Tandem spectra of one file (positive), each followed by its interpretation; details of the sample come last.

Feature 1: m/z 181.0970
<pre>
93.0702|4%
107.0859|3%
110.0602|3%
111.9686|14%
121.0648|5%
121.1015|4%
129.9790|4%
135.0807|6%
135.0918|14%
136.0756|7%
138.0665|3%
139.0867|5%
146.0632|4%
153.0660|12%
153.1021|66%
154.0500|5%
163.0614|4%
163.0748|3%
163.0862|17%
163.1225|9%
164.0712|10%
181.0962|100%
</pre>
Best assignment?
Ion formula C9H13N2O2+; adduct and structure open. tR 2.0 min.
Peak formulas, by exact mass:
  m/z 93.0702 C7H9+ loss of C2H4N2O2
  m/z 107.0859 C8H11+ loss of CH2N2O2
  m/z 110.0602 C6H8NO+ loss of C3H5NO
  m/z 121.0648 C8H9O+ loss of CH4N2O
  m/z 136.0756 C8H10NO+ loss of CH3NO
  m/z 139.0867 C7H11N2O+ loss of C2H2O
  m/z 153.0660 C7H9N2O2+ loss of C2H4
  m/z 153.1021 C8H13N2O+ loss of CO
  m/z 163.0862 C9H11N2O+ loss of H2O
  m/z 164.0712 C9H10NO2+ loss of NH3
  m/z 181.0962 C9H13N2O2+ (precursor)

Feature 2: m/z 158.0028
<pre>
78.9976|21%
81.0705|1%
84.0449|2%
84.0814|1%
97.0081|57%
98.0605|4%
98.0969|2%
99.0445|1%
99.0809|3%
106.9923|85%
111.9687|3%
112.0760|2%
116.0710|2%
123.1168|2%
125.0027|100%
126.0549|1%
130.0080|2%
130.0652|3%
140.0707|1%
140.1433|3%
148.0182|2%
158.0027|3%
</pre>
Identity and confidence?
No annotation. tR 2.0 min.

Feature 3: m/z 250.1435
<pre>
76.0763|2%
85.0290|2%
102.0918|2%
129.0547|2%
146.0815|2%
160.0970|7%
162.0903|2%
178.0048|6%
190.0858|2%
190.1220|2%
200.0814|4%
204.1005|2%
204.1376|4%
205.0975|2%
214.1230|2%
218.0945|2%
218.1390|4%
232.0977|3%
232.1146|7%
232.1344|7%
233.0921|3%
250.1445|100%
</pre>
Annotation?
Ion formula C14H20NO3+; adduct and structure open. tR 2.4 min.
Peak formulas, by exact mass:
  m/z 76.0763 C3H10NO+
  m/z 85.0290 C4H5O2+
  m/z 102.0918 C5H12NO+
  m/z 129.0547 C6H9O3+
  m/z 146.0815 C6H12NO3+
  m/z 160.0970 C7H14NO3+ loss of C7H6
  m/z 190.0858 C11H12NO2+ loss of C3H8O
  m/z 190.1220 C12H16NO+ loss of C2H4O2
  m/z 204.1376 C13H18NO+ loss of CH2O2
  m/z 214.1230 C14H16NO+ loss of 2 H2O
  m/z 218.0945 C13H14O3+•
  m/z 250.1445 C14H20NO3+ (precursor)

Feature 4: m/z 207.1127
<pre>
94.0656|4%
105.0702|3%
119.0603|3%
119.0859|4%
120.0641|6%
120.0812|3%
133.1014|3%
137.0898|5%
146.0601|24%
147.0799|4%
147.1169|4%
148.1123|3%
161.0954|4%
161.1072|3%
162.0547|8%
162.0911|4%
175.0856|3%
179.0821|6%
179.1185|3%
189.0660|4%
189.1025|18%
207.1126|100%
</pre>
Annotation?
Ion formula C11H15N2O2+; adduct and structure open. tR 2.6 min.
Peak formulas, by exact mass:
  m/z 94.0656 C6H8N+
  m/z 105.0702 C8H9+
  m/z 119.0603 C7H7N2+ loss of C4H8O2
  m/z 119.0859 C9H11+ loss of C2H4N2O2
  m/z 120.0812 C8H10N+ loss of C3H5NO2
  m/z 146.0601 C9H8NO+ loss of C2H7NO
  m/z 147.0799 C10H11O+ loss of CH4N2O
  m/z 148.1123 C10H14N+ loss of CHNO2
  m/z 162.0547 C9H8NO2+ loss of C2H7N
  m/z 162.0911 C10H12NO+ loss of CH3NO
  m/z 179.0821 C9H11N2O2+ loss of C2H4
  m/z 179.1185 C10H15N2O+ loss of CO
  m/z 189.1025 C11H13N2O+ loss of H2O
  m/z 207.1126 C11H15N2O2+ (precursor)

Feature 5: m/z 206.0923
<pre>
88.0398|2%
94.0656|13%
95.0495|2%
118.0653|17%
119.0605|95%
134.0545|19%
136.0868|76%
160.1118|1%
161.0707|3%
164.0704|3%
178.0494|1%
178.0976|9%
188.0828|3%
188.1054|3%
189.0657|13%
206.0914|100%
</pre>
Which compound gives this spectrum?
Ion formula C10H12N3O2+; adduct and structure open. tR 2.4 min.
Peak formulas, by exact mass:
  m/z 94.0656 C6H8N+
  m/z 118.0653 C8H8N+ loss of C2H4N2O2
  m/z 119.0605 C7H7N2+ loss of C3H5NO2
  m/z 136.0868 C7H10N3+ loss of C3H2O2
  m/z 178.0976 C9H12N3O+ loss of CO
  m/z 189.0657 C10H9N2O2+ loss of NH3
  m/z 206.0914 C10H12N3O2+ (precursor)

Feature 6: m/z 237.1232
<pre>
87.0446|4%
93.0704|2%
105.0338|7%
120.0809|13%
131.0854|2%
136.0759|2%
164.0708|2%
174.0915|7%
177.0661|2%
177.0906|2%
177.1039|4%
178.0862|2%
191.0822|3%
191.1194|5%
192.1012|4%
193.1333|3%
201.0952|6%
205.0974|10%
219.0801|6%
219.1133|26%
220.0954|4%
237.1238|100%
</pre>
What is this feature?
Ion formula C12H17N2O3+; adduct and structure open. tR 2.1 min.
Peak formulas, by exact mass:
  m/z 87.0446 C4H7O2+
  m/z 93.0704 C7H9+
  m/z 105.0338 C7H5O+
  m/z 120.0809 C8H10N+
  m/z 131.0854 C10H11+
  m/z 136.0759 C8H10NO+
  m/z 164.0708 C9H10NO2+ loss of C3H7NO
  m/z 174.0915 C11H12NO+ loss of CH5NO2
  m/z 177.0661 C9H9N2O2+ loss of C3H8O
  m/z 177.0906 C11H13O2+ loss of CH4N2O
  m/z 178.0862 C10H12NO2+ loss of C2H5NO
  m/z 191.0822 C10H11N2O2+ loss of C2H6O
  m/z 192.1012 C11H14NO2+ loss of CH3NO
  m/z 193.1333 C11H17N2O+ loss of CO2
  m/z 205.0974 C11H13N2O2+ loss of CH4O
  m/z 219.1133 C12H15N2O2+ loss of H2O
  m/z 237.1238 C12H17N2O3+ (precursor)

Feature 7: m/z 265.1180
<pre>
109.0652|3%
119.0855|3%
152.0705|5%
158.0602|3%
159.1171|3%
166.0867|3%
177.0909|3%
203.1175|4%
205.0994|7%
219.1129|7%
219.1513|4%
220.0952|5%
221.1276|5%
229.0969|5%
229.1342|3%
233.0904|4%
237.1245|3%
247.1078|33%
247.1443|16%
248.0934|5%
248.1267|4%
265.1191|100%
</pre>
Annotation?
Ion formula C13H17N2O4+; adduct and structure open. tR 2.4 min.
Peak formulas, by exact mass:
  m/z 109.0652 C7H9O+
  m/z 119.0855 C9H11+
  m/z 152.0705 C8H10NO2+
  m/z 158.0602 C10H8NO+
  m/z 159.1171 C12H15+
  m/z 166.0867 C9H12NO2+ loss of C4H5NO2
  m/z 177.0909 C11H13O2+ loss of C2H4N2O2
  m/z 203.1175 C12H15N2O+ loss of CH2O3
  m/z 219.1129 C12H15N2O2+ loss of CH2O2
  m/z 221.1276 C12H17N2O2+ loss of CO2
  m/z 229.0969 C13H13N2O2+ loss of 2 H2O
  m/z 247.1078 C13H15N2O3+ loss of H2O
  m/z 265.1191 C13H17N2O4+ (precursor)

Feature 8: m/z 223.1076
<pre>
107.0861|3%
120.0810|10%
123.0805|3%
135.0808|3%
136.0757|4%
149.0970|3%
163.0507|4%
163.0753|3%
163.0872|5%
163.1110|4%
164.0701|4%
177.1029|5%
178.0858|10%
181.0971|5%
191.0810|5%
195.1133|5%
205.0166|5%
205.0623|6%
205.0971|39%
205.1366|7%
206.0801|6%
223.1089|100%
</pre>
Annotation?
Likely formula C11H14N2O3 ([M+H]+, ion C11H15N2O3+). tR 2.3 min.
Peak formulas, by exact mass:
  m/z 107.0861 C8H11+
  m/z 120.0810 C8H10N+
  m/z 136.0757 C8H10NO+ loss of C3H5NO2
  m/z 149.0970 C10H13O+ loss of CH2N2O2
  m/z 163.0507 C8H7N2O2+ loss of C3H8O
  m/z 163.0753 C10H11O2+ loss of CH4N2O
  m/z 163.0872 C9H11N2O+ loss of C2H4O2
  m/z 164.0701 C9H10NO2+ loss of C2H5NO
  m/z 177.1029 C10H13N2O+ loss of CH2O2
  m/z 178.0858 C10H12NO2+ loss of CH3NO
  m/z 181.0971 C9H13N2O2+ loss of C2H2O
  m/z 191.0810 C10H11N2O2+ loss of CH4O
  m/z 195.1133 C10H15N2O2+ loss of CO
  m/z 205.0971 C11H13N2O2+ loss of H2O
  m/z 223.1089 C11H15N2O3+ (precursor)

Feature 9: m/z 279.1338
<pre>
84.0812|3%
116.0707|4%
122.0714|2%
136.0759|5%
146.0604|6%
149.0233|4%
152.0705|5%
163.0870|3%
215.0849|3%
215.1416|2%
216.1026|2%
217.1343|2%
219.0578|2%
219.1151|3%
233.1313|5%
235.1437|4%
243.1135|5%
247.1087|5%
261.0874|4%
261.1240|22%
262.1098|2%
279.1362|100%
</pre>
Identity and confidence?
Unassigned. tR 2.1 min.

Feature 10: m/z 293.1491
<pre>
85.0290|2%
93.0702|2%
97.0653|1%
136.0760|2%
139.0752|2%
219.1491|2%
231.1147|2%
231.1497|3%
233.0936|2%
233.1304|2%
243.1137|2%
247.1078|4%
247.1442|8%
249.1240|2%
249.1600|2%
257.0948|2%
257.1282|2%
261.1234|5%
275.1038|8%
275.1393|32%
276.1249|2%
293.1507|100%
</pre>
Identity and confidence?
Ion formula C15H21N2O4+; adduct and structure open. tR 2.4 min.
Peak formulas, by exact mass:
  m/z 85.0290 C4H5O2+
  m/z 93.0702 C7H9+
  m/z 97.0653 C6H9O+
  m/z 136.0760 C8H10NO+
  m/z 139.0752 C8H11O2+
  m/z 219.1491 C13H19N2O+ loss of C2H2O3
  m/z 231.1497 C14H19N2O+ loss of CH2O3
  m/z 243.1137 C14H15N2O2+ loss of CH6O2
  m/z 247.1078 C13H15N2O3+ loss of C2H6O
  m/z 247.1442 C14H19N2O2+ loss of CH2O2
  m/z 249.1240 C13H17N2O3+ loss of C2H4O
  m/z 249.1600 C14H21N2O2+ loss of CO2
  m/z 257.1282 C15H17N2O2+ loss of 2 H2O
  m/z 261.1234 C14H17N2O3+ loss of CH4O
  m/z 275.1393 C15H19N2O3+ loss of H2O
  m/z 293.1507 C15H21N2O4+ (precursor)

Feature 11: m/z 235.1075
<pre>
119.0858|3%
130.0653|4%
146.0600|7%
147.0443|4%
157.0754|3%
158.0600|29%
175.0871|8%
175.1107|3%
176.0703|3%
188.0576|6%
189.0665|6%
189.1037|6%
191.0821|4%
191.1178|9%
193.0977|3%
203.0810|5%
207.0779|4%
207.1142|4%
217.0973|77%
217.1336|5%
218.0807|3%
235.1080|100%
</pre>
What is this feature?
Ion formula C12H15N2O3+; adduct and structure open. tR 2.7 min.
Peak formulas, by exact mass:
  m/z 130.0653 C9H8N+
  m/z 146.0600 C9H8NO+ loss of C3H7NO2
  m/z 147.0443 C9H7O2+ loss of C3H8N2O
  m/z 158.0600 C10H8NO+ loss of C2H7NO2
  m/z 175.0871 C10H11N2O+ loss of C2H4O2
  m/z 176.0703 C10H10NO2+ loss of C2H5NO
  m/z 189.0665 C10H9N2O2+ loss of C2H6O
  m/z 191.0821 C10H11N2O2+ loss of C2H4O
  m/z 191.1178 C11H15N2O+ loss of CO2
  m/z 203.0810 C11H11N2O2+ loss of CH4O
  m/z 217.0973 C12H13N2O2+ loss of H2O
  m/z 218.0807 C12H12NO3+ loss of NH3
  m/z 235.1080 C12H15N2O3+ (precursor)

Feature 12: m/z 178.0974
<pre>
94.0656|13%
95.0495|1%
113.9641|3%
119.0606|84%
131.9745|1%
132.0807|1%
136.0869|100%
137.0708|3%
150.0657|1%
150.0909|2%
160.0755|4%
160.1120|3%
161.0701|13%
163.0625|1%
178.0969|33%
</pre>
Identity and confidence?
Likely formula C9H11N3O ([M+H]+, ion C9H12N3O+). tR 2.0 min.
Peak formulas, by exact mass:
  m/z 94.0656 C6H8N+ loss of C3H4N2O
  m/z 119.0606 C7H7N2+ loss of C2H5NO
  m/z 136.0869 C7H10N3+ loss of C2H2O
  m/z 161.0701 C9H9N2O+ loss of NH3
  m/z 178.0969 C9H12N3O+ (precursor)

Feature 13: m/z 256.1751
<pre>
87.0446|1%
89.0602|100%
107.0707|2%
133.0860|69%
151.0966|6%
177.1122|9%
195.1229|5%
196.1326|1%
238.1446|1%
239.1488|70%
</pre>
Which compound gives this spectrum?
[M+NH4]+ of C10H22O6: pentaethylene glycol, OCCOCCOCCOCCOCCO. Class: Organooxygen compounds. tR 2.4 min.
Ranked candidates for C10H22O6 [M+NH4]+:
  pentaethylene glycol, OCCOCCOCCOCCOCCO (91%)
  none of these (9%)
Peak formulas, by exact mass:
  m/z 89.0602 C4H9O2+
  m/z 151.0966 C6H15O4+
  m/z 177.1122 C8H17O4+ loss of C2H9NO2
  m/z 195.1229 C8H19O5+ loss of C2H7NO
  m/z 239.1488 C10H23O6+ loss of NH3

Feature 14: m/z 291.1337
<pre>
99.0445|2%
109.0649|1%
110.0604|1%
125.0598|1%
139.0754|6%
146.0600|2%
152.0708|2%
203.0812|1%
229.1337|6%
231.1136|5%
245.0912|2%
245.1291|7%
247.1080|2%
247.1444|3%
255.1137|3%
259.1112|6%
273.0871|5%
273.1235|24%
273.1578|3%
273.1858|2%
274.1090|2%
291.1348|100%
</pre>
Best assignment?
Ion formula C15H19N2O4+; adduct and structure open. tR 2.7 min.
Peak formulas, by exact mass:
  m/z 99.0445 C5H7O2+
  m/z 109.0649 C7H9O+
  m/z 110.0604 C6H8NO+
  m/z 125.0598 C7H9O2+
  m/z 139.0754 C8H11O2+
  m/z 146.0600 C9H8NO+
  m/z 152.0708 C8H10NO2+
  m/z 203.0812 C11H11N2O2+ loss of C4H8O2
  m/z 229.1337 C14H17N2O+ loss of CH2O3
  m/z 231.1136 C13H15N2O2+ loss of C2H4O2
  m/z 245.0912 C13H13N2O3+ loss of C2H6O
  m/z 245.1291 C14H17N2O2+ loss of CH2O2
  m/z 247.1080 C13H15N2O3+ loss of C2H4O
  m/z 247.1444 C14H19N2O2+ loss of CO2
  m/z 255.1137 C15H15N2O2+ loss of 2 H2O
  m/z 273.1235 C15H17N2O3+ loss of H2O
  m/z 291.1348 C15H19N2O4+ (precursor)

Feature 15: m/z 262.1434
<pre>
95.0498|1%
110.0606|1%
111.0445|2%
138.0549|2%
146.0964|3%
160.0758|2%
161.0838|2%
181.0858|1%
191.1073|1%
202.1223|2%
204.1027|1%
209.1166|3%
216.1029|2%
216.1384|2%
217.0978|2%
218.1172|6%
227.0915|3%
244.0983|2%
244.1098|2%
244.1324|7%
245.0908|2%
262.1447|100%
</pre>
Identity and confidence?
Ion formula C15H20NO3+; adduct and structure open. tR 2.7 min.
Peak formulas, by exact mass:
  m/z 95.0498 C6H7O+
  m/z 110.0606 C6H8NO+
  m/z 111.0445 C6H7O2+
  m/z 138.0549 C7H8NO2+
  m/z 146.0964 C10H12N+
  m/z 160.0758 C10H10NO+
  m/z 161.0838 C10H11NO+•
  m/z 181.0858 C10H13O3+ loss of C5H7N
  m/z 191.1073 C12H15O2+ loss of C3H5NO
  m/z 202.1223 C13H16NO+ loss of C2H4O2
  m/z 204.1027 C12H14NO2+ loss of C3H6O
  m/z 209.1166 C12H17O3+ loss of C3H3N
  m/z 216.1029 C13H14NO2+ loss of C2H6O
  m/z 216.1384 C14H18NO+ loss of CH2O2
  m/z 218.1172 C13H16NO2+ loss of C2H4O
  m/z 244.1098 C15H16O3+•
  m/z 244.1324 C15H18NO2+ loss of H2O
  m/z 262.1447 C15H20NO3+ (precursor)

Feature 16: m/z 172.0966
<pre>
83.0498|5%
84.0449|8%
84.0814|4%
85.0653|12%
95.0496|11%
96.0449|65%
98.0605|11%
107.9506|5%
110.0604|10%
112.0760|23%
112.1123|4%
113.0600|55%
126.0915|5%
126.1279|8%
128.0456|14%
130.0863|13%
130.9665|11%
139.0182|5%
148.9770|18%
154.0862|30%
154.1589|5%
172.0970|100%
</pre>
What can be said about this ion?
Ion formula C8H14NO3+; adduct and structure open. tR 2.2 min.
Peak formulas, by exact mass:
  m/z 83.0498 C5H7O+ loss of C3H7NO2
  m/z 84.0449 C4H6NO+ loss of C4H8O2
  m/z 84.0814 C5H10N+ loss of C3H4O3
  m/z 85.0653 C5H9O+ loss of C3H5NO2
  m/z 95.0496 C6H7O+ loss of C2H7NO2
  m/z 96.0449 C5H6NO+ loss of C3H8O2
  m/z 98.0605 C5H8NO+ loss of C3H6O2
  m/z 110.0604 C6H8NO+ loss of C2H6O2
  m/z 112.0760 C6H10NO+ loss of C2H4O2
  m/z 113.0600 C6H9O2+ loss of C2H5NO
  m/z 126.0915 C7H12NO+ loss of CH2O2
  m/z 130.0863 C6H12NO2+ loss of C2H2O
  m/z 154.0862 C8H12NO2+ loss of H2O
  m/z 172.0970 C8H14NO3+ (precursor)

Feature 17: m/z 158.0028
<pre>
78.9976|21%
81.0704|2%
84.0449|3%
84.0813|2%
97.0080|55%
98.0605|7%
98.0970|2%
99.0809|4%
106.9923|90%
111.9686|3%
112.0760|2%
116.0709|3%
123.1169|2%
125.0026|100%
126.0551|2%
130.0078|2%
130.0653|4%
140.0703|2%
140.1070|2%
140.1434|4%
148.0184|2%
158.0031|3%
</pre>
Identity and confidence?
No annotation. tR 2.1 min.

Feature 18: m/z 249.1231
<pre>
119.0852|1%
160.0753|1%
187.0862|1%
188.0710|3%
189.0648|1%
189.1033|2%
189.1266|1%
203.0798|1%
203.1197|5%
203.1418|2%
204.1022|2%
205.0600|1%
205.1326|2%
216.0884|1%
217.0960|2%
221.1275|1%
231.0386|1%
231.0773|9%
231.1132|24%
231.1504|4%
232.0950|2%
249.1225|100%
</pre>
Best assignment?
Ion formula C13H17N2O3+; adduct and structure open. tR 2.2 min.
Peak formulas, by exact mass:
  m/z 119.0852 C9H11+
  m/z 160.0753 C10H10NO+ loss of C3H7NO2
  m/z 187.0862 C11H11N2O+ loss of C2H6O2
  m/z 188.0710 C11H10NO2+ loss of C2H7NO
  m/z 189.1033 C11H13N2O+ loss of C2H4O2
  m/z 204.1022 C12H14NO2+ loss of CH3NO
  m/z 205.0600 C10H9N2O3+ loss of C3H8
  m/z 221.1275 C12H17N2O2+ loss of CO
  m/z 231.1132 C13H15N2O2+ loss of H2O
  m/z 249.1225 C13H17N2O3+ (precursor)

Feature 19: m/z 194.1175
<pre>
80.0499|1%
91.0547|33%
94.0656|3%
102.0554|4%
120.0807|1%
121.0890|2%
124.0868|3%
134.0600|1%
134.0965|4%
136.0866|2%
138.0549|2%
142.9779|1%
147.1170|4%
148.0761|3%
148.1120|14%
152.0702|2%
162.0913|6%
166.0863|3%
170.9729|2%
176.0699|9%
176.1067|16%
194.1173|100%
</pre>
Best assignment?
Likely formula C11H15NO2 ([M+H]+, ion C11H16NO2+). tR 2.0 min.
Peak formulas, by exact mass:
  m/z 91.0547 C7H7+
  m/z 94.0656 C6H8N+
  m/z 102.0554 C4H8NO2+ loss of C7H8
  m/z 134.0600 C8H8NO+ loss of C3H8O
  m/z 134.0965 C9H12N+ loss of C2H4O2
  m/z 138.0549 C7H8NO2+ loss of C4H8
  m/z 148.0761 C9H10NO+ loss of C2H6O
  m/z 148.1120 C10H14N+ loss of CH2O2
  m/z 152.0702 C8H10NO2+ loss of C3H6
  m/z 162.0913 C10H12NO+ loss of CH4O
  m/z 166.0863 C9H12NO2+ loss of C2H4
  m/z 176.1067 C11H14NO+ loss of H2O
  m/z 194.1173 C11H16NO2+ (precursor)

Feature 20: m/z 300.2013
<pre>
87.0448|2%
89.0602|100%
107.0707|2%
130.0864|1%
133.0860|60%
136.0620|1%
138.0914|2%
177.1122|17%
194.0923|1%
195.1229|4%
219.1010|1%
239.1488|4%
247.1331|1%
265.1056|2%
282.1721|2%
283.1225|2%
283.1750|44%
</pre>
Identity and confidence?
[M+NH4]+ of C12H26O7: Hexaethylene glycol, OCCOCCOCCOCCOCCOCCO. Class: Organooxygen compounds. tR 2.6 min.
Ranked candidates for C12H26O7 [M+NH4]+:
  Hexaethylene glycol, OCCOCCOCCOCCOCCOCCO (95%)
  none of these (5%)
Peak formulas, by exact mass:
  m/z 89.0602 C4H9O2+
  m/z 283.1750 C12H27O7+ loss of NH3

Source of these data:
Source given for the study: environmental samples
MS platform: Q Exactive
Study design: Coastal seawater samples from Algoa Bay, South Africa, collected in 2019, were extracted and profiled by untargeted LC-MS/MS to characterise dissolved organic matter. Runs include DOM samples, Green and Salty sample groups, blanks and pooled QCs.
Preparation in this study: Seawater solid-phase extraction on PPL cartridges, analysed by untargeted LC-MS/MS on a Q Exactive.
Material: coastal sea water DOM
Extract: PPL solid-phase extraction
Project: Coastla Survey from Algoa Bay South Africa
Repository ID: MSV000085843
